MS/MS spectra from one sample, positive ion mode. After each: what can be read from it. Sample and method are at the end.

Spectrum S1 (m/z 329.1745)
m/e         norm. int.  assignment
311.1640    100         C20H23O3+ (loss of H2O)
329.1746    49          precursor
215.1068    44          C14H15O2+
109.0652    32          C7H9O+
173.0961    30          C12H13O+
227.1066    22          C15H15O2+
293.1531    14          C20H21O2+ (loss of 2 H2O)
155.0857    13          C12H11+
159.0805    11          C11H11O+
145.1012    11          C11H13+
185.0963    10          C13H13O+
169.1012    10          C13H13+
283.1695    10          C19H23O2+ (loss of CH2O2)
107.0497    9           C7H7O+
195.1169    9           C15H15+
157.1012    9           C12H13+
265.1598    9           C19H21O+ (loss of CH2O2 + H2O)
211.1119    8           C15H15O+
81.0704     8           C6H9+
237.1274    8           C17H17O+ (loss of C3H8O3)
119.0859    8           C9H11+
91.0547     8           C7H7+
187.1119    8           C13H15O+
133.1009    8           C10H13+
143.0859    8           C11H11+
93.0704     8           C7H9+
203.1067    8           C13H15O2+
121.0651    7           C8H9O+
Result: Ion formula C20H25O4+; adduct and structure open. Retention 9.6 min.

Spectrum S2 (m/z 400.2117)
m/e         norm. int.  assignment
382.2014    100         C23H28NO4+ (loss of H2O)
91.0548     47          C7H7+
400.2146    46          precursor
155.0855    32          C12H11+
131.0857    29          C10H11+
149.0961    24          C10H13O+
289.1587    19          C21H21O+
324.1958    18          C21H26NO2+ (loss of C2H4O3)
107.0860    17          C8H11+
197.0963    17          C14H13O+
133.0650    16          C9H9O+
109.0652    15          C7H9O+
206.1175    15          C12H16NO2+
120.0811    14          C8H10N+
176.1070    14          C11H14NO+
172.1119    14          C12H14N+
135.0806    13          C9H11O+
167.0854    12          C13H11+
129.0700    12          C10H9+
105.0703    11          C8H9+
141.0701    11          C11H9+
169.1013    11          C13H13+
214.1225    11          C14H16NO+
177.0912    10          C11H13O2+
76.0400     10          C2H6NO2+
178.0863    9           C10H12NO2+
145.1015    9           C11H13+
121.1015    9           C9H13+
Result: Ion formula C23H30NO5+; adduct and structure open. Retention 9.6 min.

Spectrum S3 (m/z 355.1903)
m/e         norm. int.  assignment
355.1895    100         precursor
199.0753    38          C13H11O2+
337.1801    28          C22H25O3+ (loss of H2O)
259.0965    25          C15H15O4+ (loss of C7H12)
91.0546     23          C7H7+
213.0913    23          C14H13O2+
93.0704     23          C7H9+
105.0704    22          C8H9+
107.0495    22          C7H7O+
143.0857    20          C11H11+
171.0803    20          C12H11O+
95.0860     20          C7H11+
117.0702    19          C9H9+
119.0858    19          C9H11+
131.0857    18          C10H11+
159.0807    17          C11H11O+
79.0549     16          C6H7+
81.0705     15          C6H9+
107.0859    15          C8H11+
241.0858    14          C15H13O3+
135.0804    14          C9H11O+
133.1015    14          C10H13+
109.0650    14          C7H9O+
157.1012    14          C12H13+
129.0699    14          C10H9+
95.0497     14          C6H7O+
215.1064    14          C14H15O2+
145.1012    13          C11H13+
Result: Ion formula C22H27O4+; adduct and structure open. Retention 9.9 min.

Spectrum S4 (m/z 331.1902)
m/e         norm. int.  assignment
331.1892    100         precursor
313.1793    60
105.0702    42          C8H9+
93.0704     39          C7H9+
81.0705     38          C6H9+
119.0857    35          C9H11+
95.0861     32          C7H11+
145.1013    32          C11H13+
105.0340    31          C7H5O+
107.0859    31          C8H11+
133.1013    30          C10H13+
109.1017    30          C8H13+
131.0858    30          C10H11+
109.0652    29          C7H9O+
149.0964    29          C10H13O+
79.0549     28          C6H7+
295.1685    28
143.0851    28          C11H11+
95.0496     28          C6H7O+
157.1010    27          C12H13+
161.0961    26          C11H13O+
91.0548     26          C7H7+
121.1015    25          C9H13+
129.0698    24          C10H9+
147.0804    23          C10H11O+
169.1011    23          C13H13+
117.0702    22          C9H9+
271.1697    22
Result: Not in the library, but it fragments like 4-Androsten-11beta-ol-3,17-dione (CC12CC(O)C3C(CC=C4CC(=O)CCC43C)C1CCC2=O) offset by +27.9949 = +CO. Formula C20H26O4, [M+H]+. The scaffold is a hypothesis. Retention 9.8 min.

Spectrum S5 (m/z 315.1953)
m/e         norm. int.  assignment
315.1956    100         precursor
297.1852    55          C20H25O2+ (loss of H2O)
95.0861     29          C7H11+
149.0962    27          C10H13O+
159.0805    26          C11H11O+
107.0858    26          C8H11+
93.0704     25          C7H9+
105.0702    24          C8H9+
81.0705     24          C6H9+
145.1011    24          C11H13+
131.0856    23          C10H11+
119.0858    23          C9H11+
133.1014    23          C10H13+
171.1166    21          C13H15+
121.1014    21          C9H13+
79.0548     21          C6H7+
161.0959    20          C11H13O+
213.1270    20          C15H17O+
135.0804    19          C9H11O+
169.1011    18          C13H13+
91.0547     18          C7H7+
279.1748    18          C20H23O+ (loss of 2 H2O)
143.0857    17          C11H11+
157.1013    17          C12H13+
109.1016    17          C8H13+
185.1325    16          C14H17+
133.0649    16          C9H9O+
121.0650    15          C8H9O+
Result: Ion formula C20H27O3+; adduct and structure open. Retention 9.6 min.

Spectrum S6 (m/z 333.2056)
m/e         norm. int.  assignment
333.2059    100         precursor
277.1434    12          C16H21O4+ (loss of C4H8)
315.1952    10          C20H27O3+ (loss of H2O)
217.1223    9           C14H17O2+
157.1012    8           C12H13+
259.1328    7           C16H19O3+ (loss of C4H10O)
273.1847    7           C18H25O2+ (loss of C2H4O2)
213.1636    7           C16H21+
171.1169    7           C13H15+
107.0859    6           C8H11+
151.1118    6           C10H15O+
81.0705     6           C6H9+
133.1013    6           C10H13+
159.1168    5           C12H15+
199.1117    5           C14H15O+
145.1012    5           C11H13+
173.1325    5           C13H17+
109.1015    5           C8H13+
136.1203    5
93.0704     4           C7H9+
95.0860     4           C7H11+
121.0650    4           C8H9O+
135.1169    4           C10H15+
121.1014    4           C9H13+
173.0963    4           C12H13O+
119.0858    4           C9H11+
189.1275    4           C13H17O+
177.0911    4           C11H13O2+
Result: Ion C20H29O4+, likely [M+H]+ of C20H28O4; structure open. Retention 9.6 min.

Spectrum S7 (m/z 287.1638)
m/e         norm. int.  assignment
173.0961    100         C12H13O+
287.1639    93          precursor
269.1538    46          C18H21O2+ (loss of H2O)
131.0857    39          C10H11+
143.0855    37          C11H11+
117.0702    36          C9H9+
91.0548     36          C7H7+
145.1014    34          C11H13+
105.0702    32          C8H9+
129.0700    32          C10H9+
107.0860    30          C8H11+
93.0704     27          C7H9+
181.1012    26          C14H13+
79.0549     26          C6H7+
223.1482    25          C17H19+ (loss of CH2O2 + H2O)
133.1012    25          C10H13+
227.1427    24          C16H19O+ (loss of C2H4O2)
241.1585    24          C17H21O+ (loss of CH2O2)
157.1013    24          C12H13+
95.0860     24          C7H11+
133.0650    23          C9H9O+
185.0962    23          C13H13O+
155.0854    23          C12H11+
167.0852    23          C13H11+
119.0857    23          C9H11+
169.1012    21          C13H13+
81.0705     21          C6H9+
149.0597    21          C9H9O2+
Result: Ion formula C18H23O3+; adduct and structure open. Retention 9.5 min.

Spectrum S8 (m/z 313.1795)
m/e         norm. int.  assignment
313.1785    100         precursor
149.0961    70          C10H13O+
268.2634    52
105.0703    46          C8H9+
295.1690    42          C20H23O2+ (loss of H2O)
107.0859    33          C8H11+
109.1016    31          C8H13+
119.0857    31          C9H11+
149.0599    30          C9H9O2+
91.0547     29          C7H7+
93.0703     27          C7H9+
95.0860     26          C7H11+
143.0858    26          C11H11+
81.0705     26          C6H9+
147.0804    26          C10H11O+
211.1118    25          C15H15O+
79.0548     25          C6H7+
131.0855    25          C10H11+
133.1011    23          C10H13+
137.0961    23          C9H13O+
129.0701    23          C10H9+
161.0958    21          C11H13O+
169.1012    21          C13H13+
121.1015    19          C9H13+
117.0701    18          C9H9+
135.0805    18          C9H11O+
157.1011    17          C12H13+
197.0963    17          C14H13O+
Result: Ion formula C20H25O3+; adduct and structure open. Retention 9.8 min.

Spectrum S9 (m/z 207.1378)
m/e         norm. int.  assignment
85.0290     100         C4H5O2+
123.1171    63          C9H15+ (loss of C4H4O2)
207.1380    12          precursor
81.0705     5           C6H9+
165.0910    5           C10H13O2+ (loss of C3H6)
105.0703    4
147.1167    3
189.1276    3
171.1169    3
151.0755    2
119.0860    2
149.0961    2
161.1324    2
95.0858     2
Result: Ion formula C13H19O2+; adduct and structure open. Retention 9.8 min.

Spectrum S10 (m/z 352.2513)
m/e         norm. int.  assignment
334.2409    100         C17H36NO3S+ (loss of H2O)
124.0064    65          C2H6NO3S+
352.2524    29          precursor
95.0860     18          C7H11+
81.0705     14          C6H9+
171.1379    14          C10H19O2+
109.1016    13          C8H13+
252.2684    13          C17H34N+ (loss of H4O4S)
105.9960    10          C2H4NO2S+
83.0860     7           C6H11+
123.1169    6           C9H15+
97.1015     5           C7H13+
93.0704     4
107.0858    4
161.1322    3
119.0858    3
311.1259    3
260.2090    3
133.1015    3
79.0550     3
91.0548     3
105.0702    3
317.2106    3
159.1168    3
121.1015    3
311.1621    3
131.0856    2
285.1491    2
Result: Ion C17H38NO4S+, likely [M+H]+ of C17H37NO4S; structure open. Retention 9.8 min.
Chance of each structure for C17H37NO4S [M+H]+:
- Capnine, CC(C)CCCCCCCCCCCC(O)C(N)CS(=O)(=O)O 0.30
- CCCCCCCCCCCCCCC(O)C(N)CS(=O)(=O)O (in silico) 0.08
- not listed 0.62

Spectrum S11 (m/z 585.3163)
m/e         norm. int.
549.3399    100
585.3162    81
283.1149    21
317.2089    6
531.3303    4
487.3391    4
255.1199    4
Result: Unknown. Retention 9.7 min.

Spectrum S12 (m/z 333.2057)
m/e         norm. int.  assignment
333.2051    100         precursor
315.1949    17          C20H27O3+ (loss of H2O)
107.0859    15          C8H11+
81.0705     13          C6H9+
133.1012    12          C10H13+
93.0705     12          C7H9+
95.0860     12          C7H11+
157.1013    12          C12H13+
119.0857    11          C9H11+
91.0547     11          C7H7+
145.1012    11          C11H13+
79.0548     10          C6H7+
105.0702    10          C8H9+
151.1119    10          C10H15O+
121.1013    10          C9H13+
159.1169    9           C12H15+
277.1429    9           C16H21O4+ (loss of C4H8)
109.0652    9           C7H9O+
95.0497     9           C6H7O+
105.0339    8           C7H5O+
171.1170    8           C13H15+
131.0857    8           C10H11+
121.0651    8           C8H9O+
273.1844    7           C18H25O2+ (loss of C2H4O2)
109.1014    7           C8H13+
173.0962    7           C12H13O+
297.1840    7
173.1325    7           C13H17+
Result: Ion formula C20H29O4+; adduct and structure open. Retention 9.8 min.

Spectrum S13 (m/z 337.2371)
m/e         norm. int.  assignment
151.1118    100         C10H15O+
337.2361    23          precursor
123.0806    22          C8H11O+
319.2264    17
81.0704     14          C6H9+
95.0861     13          C7H11+
109.1017    12          C8H13+
133.1015    12          C10H13+
91.0548     11          C7H7+
107.0860    11          C8H11+
149.0963    11          C10H13O+
93.0704     10          C7H9+
119.0858    10          C9H11+
121.1014    10          C9H13+
105.0703    10          C8H9+
293.2120    9
79.0548     9           C6H7+
135.1168    9           C10H15+
145.1011    8           C11H13+
135.0801    8           C9H11O+
117.0702    7           C9H9+
131.0854    7           C10H11+
161.1321    7           C12H17+
157.1010    6           C12H13+
95.0498     6
147.1167    6           C11H15+
301.2157    6
109.0652    6           C7H9O+
Result: Level 3: related to the [M+H]+ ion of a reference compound, CC1=CC(=O)C(=O)C(C)CC(CO)C(C)CC2C=C(C)C2CC1, with +H2O (+18.0106 Da). That gives C20H33O4+. The formula is firmer than the structure. Retention 9.9 min.

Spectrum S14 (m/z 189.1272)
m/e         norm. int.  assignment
189.1274    100         precursor
171.1168    70          C13H15+ (loss of H2O)
156.0934    28          C12H12+•
159.1168    16          C12H15+ (loss of CH2O)
145.1012    12          C11H13+ (loss of C2H4O)
119.0858    5           C9H11+ (loss of C4H6O)
119.0494    5           C8H7O+ (loss of C5H10)
147.1167    5           C11H15+ (loss of C2H2O)
174.1039    5
143.0855    4           C11H11+ (loss of C2H6O)
105.0703    4           C8H9+ (loss of C5H8O)
133.1013    3           C10H13+ (loss of C3H4O)
147.0804    3           C10H11O+ (loss of C3H6)
131.0857    2
91.0548     2
117.0701    2
161.1326    2
129.0700    2
161.0959    2
Result: Ion formula C13H17O+; adduct and structure open. Retention 9.8 min.

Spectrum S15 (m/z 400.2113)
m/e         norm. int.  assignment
382.2013    100         C23H28NO4+ (loss of H2O)
91.0547     41          C7H7+
400.2136    37          precursor
131.0856    28          C10H11+
155.0855    25          C12H11+
149.0961    24          C10H13O+
107.0858    20          C8H11+
133.0649    18          C9H9O+
135.0805    15          C9H11O+
105.0702    15          C8H9+
289.1584    14          C21H21O+
177.0910    14          C11H13O2+
206.1175    13          C12H16NO2+
120.0810    13          C8H10N+
197.0960    12          C14H13O+
324.1960    12          C21H26NO2+ (loss of C2H4O3)
129.0700    12          C10H9+
109.0651    12          C7H9O+
159.0806    12          C11H11O+
176.1069    10          C11H14NO+
173.0961    10          C12H13O+
121.1016    9           C9H13+
141.0698    9           C11H9+
169.1012    9           C13H13+
117.0701    9           C9H9+
214.1226    9           C14H16NO+
172.1120    9           C12H14N+
145.1010    8           C11H13+
Result: Ion formula C23H30NO5+; adduct and structure open. Retention 9.7 min.

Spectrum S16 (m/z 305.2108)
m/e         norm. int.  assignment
137.0597    100         C8H9O2+
81.0705     15          C6H9+
111.0444    12          C6H7O2+
305.2110    11          precursor
95.0860     9           C7H11+
109.0651    8           C7H9O+
259.2055    7           C18H27O+ (loss of CH2O2)
147.1168    6           C11H15+
109.1015    6           C8H13+
161.0960    6           C11H13O+
107.0858    5           C8H11+
175.1118    5           C12H15O+
121.1013    5           C9H13+
149.0961    5           C10H13O+
125.0599    5           C7H9O2+
133.1013    4           C10H13+
79.0548     4           C6H7+
119.0857    4           C9H11+
161.1325    4           C12H17+
231.2105    4           C17H27+ (loss of C2H2O3)
149.1325    4
159.1168    4
93.0704     4
135.0805    3
163.1116    3
241.1950    3
145.1013    3
277.2161    3
Result: Ion formula C19H29O3+; adduct and structure open. Retention 9.7 min.

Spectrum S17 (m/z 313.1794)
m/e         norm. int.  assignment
313.1794    100         precursor
123.0443    52          C7H7O2+
211.1118    51          C15H15O+
295.1684    50
105.0703    49          C8H9+
119.0858    46          C9H11+
147.0805    46          C10H11O+
137.0962    38          C9H13O+
81.0705     35          C6H9+
107.0859    35          C8H11+
133.1013    34          C10H13+
95.0860     34          C7H11+
91.0548     33          C7H7+
121.1014    32          C9H13+
93.0705     31          C7H9+
79.0549     30          C6H7+
183.1170    29          C14H15+
109.1015    27          C8H13+
149.0962    26          C10H13O+
155.0854    25          C12H11+
145.1012    24          C11H13+
129.0701    24          C10H9+
131.0856    23          C10H11+
157.1013    23          C12H13+
268.2634    23
143.0856    22          C11H11+
95.0497     22          C6H7O+
117.0701    21          C9H9+
Result: Ion formula C20H25O3+; adduct and structure open. Retention 9.9 min.

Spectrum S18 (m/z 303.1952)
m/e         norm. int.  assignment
303.1950    100         precursor
151.0754    23          C9H11O2+
123.0807    18          C8H11O+
207.1378    12          C13H19O2+ (loss of C6H8O)
161.0960    11          C11H13O+
189.1275    11          C13H17O+
95.0861     9           C7H11+
133.1013    9           C10H13+
95.0497     9           C6H7O+
119.0858    9           C9H11+
285.1843    8           C19H25O2+ (loss of H2O)
179.1065    8           C11H15O2+
159.1171    8           C12H15+
107.0859    7           C8H11+
93.0704     6           C7H9+
285.1488    6
105.0703    6           C8H9+
81.0705     5           C6H9+
157.1011    5           C12H13+
149.0598    5           C9H9O2+
135.1169    5           C10H15+
121.1015    5           C9H13+
135.0806    4           C9H11O+
109.0651    4           C7H9O+
243.1378    4           C16H19O2+ (loss of C3H8O)
229.1215    4
145.1012    4           C11H13+
109.1014    4           C8H13+
Result: Ion formula C19H27O3+; adduct and structure open. Retention 9.9 min.

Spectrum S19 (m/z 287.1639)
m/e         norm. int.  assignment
177.0910    100         C11H13O2+
287.1640    73          precursor
109.1015    55          C8H13+
95.0861     53          C7H11+
95.0496     47          C6H7O+
269.1542    44          C18H21O2+ (loss of H2O)
93.0704     40          C7H9+
149.0961    38          C10H13O+
91.0547     37          C7H7+
131.0856    35          C10H11+
117.0702    35          C9H9+
133.1012    33          C10H13+
233.1538    32          C15H21O2+ (loss of C3H2O)
105.0703    32          C8H9+
173.0958    31          C12H13O+
129.0701    30          C10H9+
145.1013    29          C11H13+
119.0857    29          C9H11+
143.0855    27          C11H11+
159.0806    26          C11H11O+
81.0705     25          C6H9+
107.0859    25          C8H11+
181.1011    25          C14H13+
241.1581    25          C17H21O+ (loss of CH2O2)
157.1011    25          C12H13+
155.0854    24          C12H11+
167.0853    23          C13H11+
169.1011    22          C13H13+
Result: Ion formula C18H23O3+; adduct and structure open. Retention 9.6 min.

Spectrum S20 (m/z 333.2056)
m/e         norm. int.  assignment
333.2062    100         precursor
315.1951    18          C20H27O3+ (loss of H2O)
109.0651    17          C7H9O+
81.0705     17          C6H9+
113.0600    17          C6H9O2+
151.1117    13          C10H15O+
107.0859    11          C8H11+
133.1013    10          C10H13+
93.0704     10          C7H9+
119.0857    10          C9H11+
171.1169    10          C13H15+
105.0702    10          C8H9+
157.1011    9           C12H13+
131.0856    9           C10H11+
149.0961    9           C10H13O+
95.0861     9           C7H11+
145.1012    9           C11H13+
273.1852    9           C18H25O2+ (loss of C2H4O2)
121.1014    9           C9H13+
79.0548     8           C6H7+
95.0496     8           C6H7O+
91.0548     8           C7H7+
109.1015    8           C8H13+
277.1432    8           C16H21O4+ (loss of C4H8)
217.1223    8           C14H17O2+
159.1167    7           C12H15+
135.1170    7           C10H15+
173.0964    7           C12H13O+
Result: Ion formula C20H29O4+; adduct and structure open. Retention 9.7 min.

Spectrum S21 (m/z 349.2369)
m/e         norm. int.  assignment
215.1792    100         C16H23+
257.1897    90          C18H25O+ (loss of C3H8O3)
239.1792    63          C18H23+
229.1949    56          C17H25+
173.1325    44          C13H17+
349.2375    44          precursor
145.1012    43          C11H13+
131.0856    42          C10H11+
159.1167    36          C12H15+
119.0857    34          C9H11+
133.1012    33          C10H13+
93.0703     32          C7H9+
105.0702    30          C8H9+
81.0705     27          C6H9+
95.0860     27          C7H11+
121.1013    26          C9H13+
147.1168    25          C11H15+
169.1009    23          C13H13+
213.1637    23          C16H21+
91.0547     23          C7H7+
117.0701    22          C9H9+
79.0548     22          C6H7+
175.1481    22          C13H19+
107.0858    22          C8H11+
183.1168    22          C14H15+
161.1324    20          C12H17+
135.1169    20          C10H15+
197.1325    18
Result: Ion formula C21H33O4+; adduct and structure open. Retention 9.7 min.

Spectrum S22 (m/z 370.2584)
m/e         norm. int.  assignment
109.0651    100         C7H9O+
95.0861     62          C7H11+
165.1275    60          C11H17O+
149.0960    56          C10H13O+
107.0858    48          C8H11+
95.0495     48          C6H7O+
135.0805    47          C9H11O+
93.0703     44          C7H9+
83.0862     41          C6H11+
109.1016    39          C8H13+
81.0705     37          C6H9+
124.0872    34
113.0600    30          C6H9O2+
123.0807    24          C8H11O+
370.2573    24          precursor
175.1485    23          C13H19+
119.0856    23          C9H11+
131.0853    22          C10H11+
133.1014    22          C10H13+
153.0914    22          C9H13O2+
85.0654     22          C5H9O+
121.1014    22          C9H13+
105.0703    21          C8H9+
85.0291     21          C4H5O2+
145.1012    20          C11H13+
137.0959    19          C9H13O+
91.0547     18          C7H7+
131.0703    18          C6H11O3+
Result: Ion formula C20H36NO5+; adduct and structure open. Retention 9.5 min.

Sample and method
Source given for the study: environmental samples
Mass spectrometer: Q Exactive
Material: seawater dissolved organic matter
Method: positive mode
Extract: PPL solid-phase extraction
Dataset: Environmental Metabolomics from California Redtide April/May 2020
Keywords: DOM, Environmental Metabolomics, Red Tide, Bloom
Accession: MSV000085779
